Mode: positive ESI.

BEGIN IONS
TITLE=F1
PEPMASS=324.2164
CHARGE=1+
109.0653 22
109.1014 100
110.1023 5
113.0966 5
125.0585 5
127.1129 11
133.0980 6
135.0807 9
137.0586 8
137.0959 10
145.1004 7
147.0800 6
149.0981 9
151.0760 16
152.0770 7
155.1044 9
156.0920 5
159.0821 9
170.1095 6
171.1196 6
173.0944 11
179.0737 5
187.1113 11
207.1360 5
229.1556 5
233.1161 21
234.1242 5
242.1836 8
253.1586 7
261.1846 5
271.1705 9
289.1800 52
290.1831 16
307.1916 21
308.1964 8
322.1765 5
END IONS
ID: C18H30NO4+; most likely C18H26O4 as [M+NH4]+. No structure assigned. (p = 0.97). RT = 3.0 min.
Possible structures for C18H26O4 [M+NH4]+ (probability): CC(=O)C=CC=C(C)C(=O)CC12OC1(C)CC(O)CC2(C)C, p=0.21; CC1(C)CCCC(C)(C(=O)CCc2ccoc2)C1CC(=O)O, p=0.12; not listed, p=0.67
Peaks: 307.1916 C18H27O4+; 289.1800 C18H25O3+; 271.1705 C18H23O2+; 261.1846 C17H25O2+; 253.1586 C18H21O+; 151.0760 C9H11O2+; 147.0800 C10H11O+; 145.1004 C11H13+; 137.0959 C9H13O+; 137.0586 C8H9O2+; 135.0807 C9H11O+; 113.0966 C7H13O+; 109.1014 C8H13+; 109.0653 C7H9O+

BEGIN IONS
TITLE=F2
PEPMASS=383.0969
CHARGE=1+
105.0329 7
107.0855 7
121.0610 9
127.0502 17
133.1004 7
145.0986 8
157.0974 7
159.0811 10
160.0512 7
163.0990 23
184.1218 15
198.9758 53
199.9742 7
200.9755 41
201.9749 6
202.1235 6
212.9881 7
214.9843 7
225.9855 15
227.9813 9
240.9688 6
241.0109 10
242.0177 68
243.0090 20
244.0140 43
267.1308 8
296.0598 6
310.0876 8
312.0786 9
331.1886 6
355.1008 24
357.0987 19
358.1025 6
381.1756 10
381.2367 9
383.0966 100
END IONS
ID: C17H24BrN2O3+; most likely C17H23BrN2O3 as [M+H]+. No structure assigned. Likely class: Carboxylic acids and derivatives. (p = 0.94). RT = 3.1 min.
Peaks: 383.0966 C17H24BrN2O3+ (precursor); 355.1008 C16H24BrN2O2+; 242.0177 C10H13BrNO+; 241.0109 C10H12BrNO+•; 225.9855 C9H9BrNO+; 212.9881 C4H10BrN2O3+; 202.1235 C13H16NO+; 198.9758 C8H8BrO+; 163.0990 C10H13NO+•; 160.0512 C10H8O2+•; 159.0811 C11H11O+; 157.0974 C7H13N2O2+; 133.1004 C10H13+; 127.0502 C5H7N2O2+; 121.0610 C3H9N2O3+; 107.0855 C8H11+; 105.0329 C7H5O+

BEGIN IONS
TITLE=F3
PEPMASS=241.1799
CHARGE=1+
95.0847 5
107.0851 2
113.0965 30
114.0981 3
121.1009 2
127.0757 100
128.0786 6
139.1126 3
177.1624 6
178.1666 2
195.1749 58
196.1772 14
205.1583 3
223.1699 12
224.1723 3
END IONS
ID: Tentative composition C14H25O3+. (p = 0.84). RT = 3.7 min.
Peaks: 223.1699 C14H23O2+; 195.1749 C13H23O+; 127.0757 C7H11O2+; 113.0965 C7H13O+; 95.0847 C7H11+

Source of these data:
Organism or sample type: Cyanobacteria
Instrument: maXis
Study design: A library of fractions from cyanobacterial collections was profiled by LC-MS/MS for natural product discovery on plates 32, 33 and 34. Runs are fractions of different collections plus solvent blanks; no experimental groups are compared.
Dataset: Cyanobacteria Plate 32 33 34
